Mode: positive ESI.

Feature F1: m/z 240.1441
117.055 100 C5H9O3+
223.118 26 C9H19O6+ loss of NH3
103.076 14 C5H11O2+
163.096 8 C7H15O4+ loss of C2H7NO2
89.060 6 C4H9O2+
87.045 5 C4H7O2+
103.039 5 C4H7O3+
222.076 5
222.112 4
194.080 3
133.086 3
135.065 2
191.091 2
165.112 2
Annotation: C9H22NO6+; most likely C9H18O6 as [M+NH4]+. No structure assigned. Likely class: Carboxylic acids and derivatives. Eluted at 172 s.
Ranked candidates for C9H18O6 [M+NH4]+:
- 0.44 methyl 2-[2-[2-(2-hydroxyethoxy)ethoxy]ethoxy]acetate, COC(=O)COCCOCCOCCO
- 0.04 2-[2-(2-hydroxyethoxy)ethoxy]ethyl 2-methoxyacetate, COCC(=O)OCCOCCOCCO
- 0.52 not listed

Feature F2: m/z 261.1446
86.097 100 C5H12N+
132.102 78 C6H14NO2+
84.045 35 C4H6NO+
198.113 21 C10H16NO3+ loss of CH5NO2
244.118 18 C11H18NO5+ loss of NH3
130.050 16 C5H8NO3+
243.113 7
243.077 5
142.050 5 C6H8NO3+
169.086 5 C9H13O3+ loss of C2H8N2O2
86.061 3 C4H8NO+
197.081 3
95.086 2
152.107 2 C9H14NO+
Annotation: Neutral formula C11H20N2O5 ([M+H]+); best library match gamma-Glutamylleucine, SMILES CC(C)CC(NC(=O)CCC(N)C(=O)O)C(=O)O. Stereochemistry is not determined. (Organic acids and derivatives > Carboxylic acids and derivatives). Eluted at 161 s.

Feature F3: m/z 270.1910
89.060 100 C4H9O2+
133.086 48 C6H13O3+
253.165 44 C11H25O6+ loss of NH3
195.123 22 C8H19O5+ loss of C3H9NO
151.097 13 C6H15O4+
177.112 11 C8H17O4+ loss of C3H11NO2
147.102 9 C7H15O3+
252.087 8
103.076 7 C5H11O2+
252.124 7
210.149 6
224.092 4
107.071 4
87.045 4
Annotation: C11H28NO6+; most likely C11H24O6 as [M+NH4]+. No structure assigned. Likely class: Organooxygen compounds. Eluted at 182 s.
Ranked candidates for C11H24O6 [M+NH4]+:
- 0.10 CC(CO)OCCOCCOCCOCCO (in silico)
- 0.10 CC(O)COCCOCCOCCOCCO
- 0.07 2,5,8,11,14-Pentaoxahexadecan-16-ol, COCCOCCOCCOCCOCCO
- 0.73 not listed

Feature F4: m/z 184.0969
184.097 100 C9H14NO3+ (precursor)
166.086 89 C9H12NO2+ loss of H2O
124.076 83 C7H10NO+ loss of C2H4O2
138.091 77 C8H12NO+ loss of CH2O2
95.086 17 C7H11+ loss of C2H3NO3
120.081 17 C8H10N+ loss of CH2O2 + H2O
123.081 14
110.097 12 C7H12N+ loss of C2H2O3
148.075 11 C9H10NO+ loss of 2 H2O
121.065 8 C8H9O+ loss of CH5NO2
125.079 6
149.060 5 C9H9O2+ loss of H2O + NH3
142.086 5 C7H12NO2+ loss of C2H2O
93.070 5 C7H9+ loss of C2H5NO3
Annotation: C9H14NO3+; most likely C9H13NO3 as [M+H]+. No structure assigned. Eluted at 183 s.

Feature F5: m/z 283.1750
89.060 100 C4H9O2+ (piece *CCOCCO)
133.086 47 C6H13O3+ (piece *CCOCCOCCO)
283.172 16
177.112 10 C8H17O4+ (piece *CCOCCOCCOCCO)
265.118 2
87.045 2 C4H7O2+
239.149 2 C10H23O6+ loss of C2H4O
195.124 2 C8H19O5+ (piece *OCCOCCOCCOCCO)
107.071 2
151.097 1 C6H15O4+ (piece *OCCOCCOCCO)
266.102 1
Annotation: Hexaethylene glycol, C12H26O7, [M+H]+, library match (level 2). SMILES OCCOCCOCCOCCOCCOCCO. Class: Organic oxygen compounds / Organooxygen compounds. Eluted at 167 s.

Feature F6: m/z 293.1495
293.151 100 C15H21N2O4+ (precursor)
275.139 34 C15H19N2O3+ loss of H2O
275.103 7
247.144 7 C14H19N2O2+ loss of CH2O2
261.134 4
229.136 3
136.076 3 C8H10NO+
231.115 3
276.123 3 C15H18NO4+ loss of NH3
249.160 3 C14H21N2O2+ loss of CO2
276.087 3
231.150 3 C14H19N2O+ loss of CH2O3
258.112 2
124.076 2 C7H10NO+
Annotation: Composition C15H21N2O4+; not identified further. Eluted at 184 s.

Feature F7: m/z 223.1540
89.060 100 C4H9O2+
147.102 11 C7H15O3+ loss of C3H8O2
103.076 10 C5H11O2+
107.071 7 C4H11O3+
165.112 7 C7H17O4+ loss of C3H6O
87.045 5 C4H7O2+
205.134 2
205.062 1
85.065 1
Annotation: Composition C10H23O5+; not identified further. Likely class: Organooxygen compounds. Eluted at 187 s.

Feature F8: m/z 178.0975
178.098 100 C9H12N3O+ (precursor)
150.103 18 C8H12N3+ loss of CO
137.071 15 C7H9N2O+ loss of C2H3N
163.074 13 C8H9N3O+•
109.076 11 C6H9N2+ loss of C3H3NO
82.066 8 C5H8N+ loss of C4H4N2O
160.076 6
133.076 5 C8H9N2+ loss of CH3NO
134.071 3 C7H8N3+ loss of C2H4O
160.087 3 C9H10N3+ loss of H2O
161.071 2 C9H9N2O+ loss of NH3
110.060 2 C6H8NO+ loss of C3H4N2
123.092 2
96.045 1 C5H6NO+ loss of C4H6N2
Annotation: Composition C9H12N3O+; not identified further. Eluted at 175 s.

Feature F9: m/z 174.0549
146.060 100 C9H8NO+ loss of CO
174.055 75 C10H8NO2+ (precursor)
97.065 10
128.050 4 C9H6N+ loss of CH2O2
111.081 2
139.075 2
157.086 1
Annotation: Composition C10H8NO2+; not identified further. Eluted at 174 s.

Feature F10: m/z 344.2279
89.060 100 C4H9O2+ (piece *CCOCCO)
133.086 77 C6H13O3+ (piece *CCOCCOCCO)
327.201 36
177.112 19 C8H17O4+ (piece *CCOCCOCCOCCO)
87.045 4 C4H7O2+
103.039 4
239.148 4
283.175 3
221.138 3
131.070 2
195.122 1
107.071 1
Annotation: heptaethylene glycol, OCCOCCOCCOCCOCCOCCOCCO; C14H30O8, [M+NH4]+. No standard was run. Likely class: Organooxygen compounds. Eluted at 192 s.
Ranked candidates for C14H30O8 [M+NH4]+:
- 0.96 heptaethylene glycol, OCCOCCOCCOCCOCCOCCOCCO
- 0.04 not listed

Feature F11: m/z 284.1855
103.039 100 C4H7O3+
221.102 55
284.186 49 C15H26NO4+ (precursor)
103.076 34 C5H11O2+
87.045 22 C4H7O2+
266.175 21 C15H24NO3+ loss of H2O
119.070 19 C5H11O3+
147.065 18 C6H11O4+
191.091 13
267.107 11
163.096 6 C7H15O4+
89.060 3
107.071 3
165.076 3
Annotation: Composition C15H26NO4+; not identified further. Eluted at 160 s.

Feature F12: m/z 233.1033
188.082 100 C10H10N3O+ loss of CH3NO
205.109 39 C10H13N4O+ loss of CO
233.103 20 C11H13N4O2+ (precursor)
206.093 4 C10H12N3O2+ loss of HCN
97.065 2
215.082 2
115.076 2
123.081 2
101.060 2
215.116 2
122.072 2
215.046 2
95.086 1
216.102 1
Annotation: Composition C11H13N4O2+; not identified further. Eluted at 165 s.

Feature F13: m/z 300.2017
89.060 100 C4H9O2+ (piece *CCOCCO)
133.086 62 C6H13O3+ (piece *CCOCCOCCO)
283.175 47
177.112 19
195.122 4
239.149 4
87.045 3
103.039 3
107.071 2
151.096 1
158.081 1
Annotation: Hexaethylene glycol, OCCOCCOCCOCCOCCOCCO; C12H26O7, [M+NH4]+. No standard was run. Likely class: Organooxygen compounds. Eluted at 167 s.
Ranked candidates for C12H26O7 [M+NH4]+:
- 0.95 Hexaethylene glycol, OCCOCCOCCOCCOCCOCCO
- 0.05 not listed

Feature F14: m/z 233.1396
188.082 100 C10H10N3O+ loss of C2H7N
205.109 38 C10H13N4O+ loss of C2H4
233.138 27
122.072 6 C6H8N3+
83.050 5 C5H7O+
206.093 4
89.060 3
115.076 3
87.045 3
81.045 2
215.046 2
123.080 2
215.129 2
112.076 2
Annotation: Level 4: C12H17N4O+. Eluted at 163 s.

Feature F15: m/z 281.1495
281.150 100 C14H21N2O4+ (precursor)
147.092 21 C9H11N2+
263.139 11
263.103 7
87.045 4 C4H7O2+
249.095 3
175.075 2 C11H11O2+
217.086 2 C13H13O3+ loss of CH8N2O
124.076 2 C7H10NO+
189.090 2
264.123 2 C14H18NO4+ loss of NH3
235.108 2 C12H15N2O3+ loss of C2H6O
235.146 2
245.127 2
Annotation: Composition C14H21N2O4+; not identified further. Eluted at 182 s.

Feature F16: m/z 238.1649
101.060 100 C5H9O2+
203.128 24 C10H19O4+ loss of H2O + NH3
89.060 19 C4H9O2+
145.086 11 C7H13O3+ loss of C3H11NO2
220.097 9
103.076 8 C5H11O2+
87.045 5 C4H7O2+
115.076 5 C6H11O2+
192.102 4
220.131 3
221.139 3
119.071 3
163.096 2
220.061 2
Annotation: C10H24NO5+; most likely C10H20O5 as [M+NH4]+. No structure assigned. Eluted at 181 s.

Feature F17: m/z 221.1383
101.060 100 C5H9O2+
89.060 12 C4H9O2+
203.117 9
103.076 5 C5H11O2+
115.076 4
145.086 4
87.045 4
83.050 3
175.074 2
97.065 1
119.071 1
147.081 1
75.045 1
Annotation: C10H21O5+; most likely C10H20O5 as [M+H]+. No structure assigned. Eluted at 178 s.
Ranked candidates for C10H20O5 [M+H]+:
- 0.07 2-[2-(2-methoxyethoxy)ethoxy]ethyl propanoate, CCC(=O)OCCOCCOCCOC
- 0.05 1-[2-[2-(2-methoxyethoxy)ethoxy]ethoxy]propan-2-one, COCCOCCOCCOCC(C)=O (in silico)
- 0.88 not listed

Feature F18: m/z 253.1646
89.060 100 C4H9O2+
133.086 37 C6H13O3+
103.076 9 C5H11O2+
195.123 8 C8H19O5+ loss of C3H6O
151.097 8 C6H15O4+
87.045 5 C4H7O2+
177.112 5 C8H17O4+ loss of C3H8O2
103.039 4
147.102 4 C7H15O3+
235.144 4
235.111 4
107.071 3 C4H11O3+
189.090 3
191.154 3
Annotation: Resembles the [M+H]+ spectrum of Tetraethyleneglycol monobutyl ether (CCCCOCCOCCOCCOCCO, m/z 251.1853); the precursor differs by +O -CH2. 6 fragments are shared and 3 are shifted. Likely C11H24O6, observed as [M+H]+. Treat the relationship as a lead only. Eluted at 181 s.

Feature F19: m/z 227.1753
100.113 100 C6H14N+
227.175 48 C12H23N2O2+ (precursor)
209.165 34 C12H21N2O+ loss of H2O
181.085 5
163.075 5
123.081 5
135.081 4 C9H11O+ loss of C3H12N2O
83.086 4 C6H11+
109.065 4
191.106 4
149.096 4
151.075 4
121.101 4
209.081 4
Annotation: Composition C12H23N2O2+; not identified further. Eluted at 177 s.

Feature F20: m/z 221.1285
203.118 100 C12H15N2O+ loss of H2O
221.129 84 C12H17N2O2+ (precursor)
175.124 11 C11H15N2+ loss of CH2O2
101.060 6 C5H9O2+
168.110 4
188.094 4
160.100 3
175.075 3
146.084 3
161.096 3
203.033 2
147.081 2
115.076 2
189.103 2
Annotation: C12H17N2O2+; most likely C12H16N2O2 as [M+H]+. No structure assigned. Eluted at 189 s.

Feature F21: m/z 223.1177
117.055 100 C5H9O3+
87.045 7 C4H7O2+
205.134 7
89.060 6 C4H9O2+
163.097 4
103.039 3
103.076 3
205.100 3
177.089 2
133.086 1
135.065 1
135.081 1
187.124 1
149.024 1
Annotation: C9H19O6+; most likely C9H18O6 as [M+H]+. No structure assigned. Likely class: Carboxylic acids and derivatives. Eluted at 167 s.
Ranked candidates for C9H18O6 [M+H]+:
- 0.22 methyl 2-[2-[2-(2-hydroxyethoxy)ethoxy]ethoxy]acetate, COC(=O)COCCOCCOCCO
- 0.12 2-[2-(2-hydroxyethoxy)ethoxy]ethyl 2-methoxyacetate, COCC(=O)OCCOCCOCCO
- 0.66 not listed

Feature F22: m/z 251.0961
251.096 100 C11H15N4OS+ (precursor)
210.070 18 C9H12N3OS+ loss of C2H3N
220.078 6 C10H12N4S+•
233.128 2
205.083 2
163.075 1
192.059 1 C9H10N3S+ loss of C2H5NO
233.090 1
179.051 1
215.120 1
183.059 1 C8H11N2OS+ loss of C3H4N2
234.112 1
234.071 1 C11H12N3OS+ loss of NH3
206.118 1
Annotation: Composition C11H15N4OS+; not identified further. Eluted at 195 s.

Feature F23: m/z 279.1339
279.135 100 C14H19N2O4+ (precursor)
261.124 27 C14H17N2O3+ loss of H2O
217.134 10 C13H17N2O+ loss of CH2O3
154.043 7
163.087 6 C9H11N2O+
247.107 5
262.107 4
233.130 3
243.115 3
261.087 3
261.160 3
166.043 2
216.102 2 C13H14NO2+ loss of CH5NO2
235.145 2 C13H19N2O2+ loss of CO2
Annotation: Composition C14H19N2O4+; not identified further. Eluted at 169 s.

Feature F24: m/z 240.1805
103.076 100 C5H11O2+
223.154 81 C10H23O5+ loss of NH3
89.060 69 C4H9O2+
147.102 40 C7H15O3+ loss of C3H11NO2
222.076 14
222.112 12
161.117 10 C8H17O3+ loss of C2H9NO2
117.091 8 C6H13O2+
101.060 8 C5H9O2+
107.071 7 C4H11O3+
194.080 6
165.112 6 C7H17O4+ loss of C3H9NO
205.143 5 C10H21O4+ loss of H2O + NH3
121.086 5
Annotation: [M+NH4]+ of C10H22O5: Tetraglyme, COCCOCCOCCOCCOC, or an isomer much like it. Likely class: Organooxygen compounds. Eluted at 196 s.
Ranked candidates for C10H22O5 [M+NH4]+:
- 0.45 Tetraglyme, COCCOCCOCCOCCOC
- 0.55 not listed

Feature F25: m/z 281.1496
281.150 100 C14H21N2O4+ (precursor)
263.139 29 C14H19N2O3+ loss of H2O
245.129 23 C14H17N2O2+ loss of 2 H2O
87.045 20 C4H7O2+
263.103 9
115.076 4 C6H11O2+
219.149 4 C13H19N2O+ loss of CH2O3
264.123 4 C14H18NO4+ loss of NH3
193.098 3 C10H13N2O2+ loss of C4H8O2
123.080 3
124.076 3 C7H10NO+
227.119 3 C14H15N2O+ loss of 3 H2O
235.108 3 C12H15N2O3+ loss of C2H6O
122.071 3
Annotation: Composition C14H21N2O4+; not identified further. Eluted at 161 s.

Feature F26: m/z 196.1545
103.076 100 C5H11O2+ loss of C3H11NO2
179.128 25 C8H19O4+ loss of NH3
117.091 14 C6H13O2+ loss of C2H9NO2
178.085 6
161.117 5 C8H17O3+ loss of H2O + NH3
150.091 4
154.086 3
168.102 3
121.086 3
137.060 3
178.050 2
80.050 2
138.128 2
101.060 2
Annotation: C8H22NO4+; most likely C8H18O4 as [M+NH4]+. No structure assigned. Likely class: Organooxygen compounds. Eluted at 164 s.
Ranked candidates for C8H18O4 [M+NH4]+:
- 0.08 2-(2-(2-ethoxyethoxy)ethoxy)ethanol, COCCOCCOCCOC
- 0.03 3-[3-(2-hydroxyethoxy)propoxy]propan-1-ol, OCCCOCCCOCCO
- 0.03 1-[1-(2-hydroxyethoxy)propan-2-yloxy]propan-2-ol, CC(O)COC(C)COCCO (in silico)
- 0.86 not listed

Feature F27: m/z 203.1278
101.060 100 C5H9O2+
167.107 18 C10H15O2+ loss of 2 H2O
121.101 16
87.045 14 C4H7O2+
149.096 13 C10H13O+ loss of 3 H2O
75.045 8 C3H7O2+
83.050 7 C5H7O+
97.065 7 C6H9O+
111.081 7 C7H11O+ loss of C3H8O3
123.081 6
129.091 6 C7H13O2+ loss of C3H6O2
83.086 6 C6H11+
107.086 5 C8H11+ loss of C2H8O4
139.075 5 C8H11O2+ loss of C2H8O2
Annotation: Composition C10H19O4+; not identified further. Eluted at 182 s.

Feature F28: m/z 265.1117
265.114 100 C12H17N4OS+ (precursor)
123.079 31
247.107 27
122.072 27 C6H8N3+
220.090 14 C11H14N3S+ loss of CH3NO
237.117 14 C11H17N4S+ loss of CO
229.098 12
101.060 12
247.144 10
248.091 4
203.117 3
81.045 3 C4H5N2+
83.050 3 C5H7O+
174.103 3 C10H12N3+ loss of C2H5NOS
Annotation: Composition C12H17N4OS+; not identified further. Eluted at 166 s.

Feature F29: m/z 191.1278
75.045 100 C3H7O2+
115.076 89 C6H11O2+ loss of C3H8O2
97.065 54 C6H9O+ loss of C3H10O3
146.060 25
117.091 15 C6H13O2+ loss of C3H6O2
103.039 7 C4H7O3+ loss of C5H12O
87.081 6 C5H11O+
133.086 5 C6H13O3+ loss of C3H6O
145.101 5
174.055 5
131.086 4
79.055 3
163.076 3
149.096 3
Annotation: Composition C9H19O4+; not identified further. Eluted at 184 s.

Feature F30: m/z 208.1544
115.076 100 C6H11O2+ loss of C3H11NO2
117.091 44 C6H13O2+ loss of C3H9NO2
75.045 33 C3H7O2+
191.128 31 C9H19O4+ loss of NH3
190.123 25
97.065 25 C6H9O+
133.086 14 C6H13O3+ loss of C3H9NO
190.086 14
173.117 9 C9H17O3+ loss of H2O + NH3
162.128 6
84.960 5
162.091 5
190.050 3
99.081 3
Annotation: C9H22NO4+; most likely C9H18O4 as [M+NH4]+. No structure assigned. Eluted at 185 s.

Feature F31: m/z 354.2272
354.228 100 C19H32NO5+ (precursor)
336.217 45 C19H30NO4+ loss of H2O
260.201 17 C17H26NO+ loss of C2H6O4
204.175 13 C14H22N+
290.211 5
336.109 4
336.147 4
274.217 4 C18H28NO+ loss of CH4O4
262.216 4 C17H28NO+ loss of C2H4O4
337.137 3
318.136 3
319.122 2
318.099 2
290.105 2
Annotation: C19H32NO5+; most likely C19H31NO5 as [M+H]+. No structure assigned. Eluted at 197 s.

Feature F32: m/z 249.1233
231.113 100 C13H15N2O2+ loss of H2O
249.124 62 C13H17N2O3+ (precursor)
203.119 7 C12H15N2O+ loss of CH2O2
216.089 7
188.094 4
231.150 3
99.044 3
122.072 2
187.087 1
177.090 1
Annotation: C13H17N2O3+; most likely C13H16N2O3 as [M+H]+. No structure assigned. Eluted at 178 s.
Ranked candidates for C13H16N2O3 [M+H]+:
- 0.05 Cc1c(N)c(O)c2c(C)c3n(c2c1O)CCC3O
- 0.05 Cc1c(CO)c2c(n1C)C(=O)C=C(N(C)C)C2=O
- 0.03 CC1=C(N2CC2)C(=O)C(CCO)=C(N2CC2)C1=O
- 0.87 not listed

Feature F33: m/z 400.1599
365.125 100 C18H21O8+ loss of H2O + NH3
347.114 71 C18H19O7+ loss of 2 H2O + NH3
319.119 62 C17H19O6+ loss of CH7NO3
383.136 54 C18H23O9+ loss of NH3
301.108 50 C17H17O5+ loss of CH9NO4
337.130 31 C17H21O7+ loss of CH5NO2
273.113 30 C16H17O4+
365.086 28
329.103 28 C18H17O6+ loss of H9NO3
347.151 26
382.151 26 C18H24NO8+ loss of H2O
319.082 22 C16H15O7+ loss of C2H11NO2
301.144 19
255.101 19
Annotation: Composition C18H26NO9+; not identified further. Eluted at 198 s.

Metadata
Source given for the study: Bacillariophyta
Acquired on: Q Exactive
Preparation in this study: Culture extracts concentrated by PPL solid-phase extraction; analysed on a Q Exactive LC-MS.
Sample metadata: extract: PPL solid-phase extraction
Study: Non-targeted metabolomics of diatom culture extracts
Tags: Diatom, Exometabolome, Environmental Metabolomics
MassIVE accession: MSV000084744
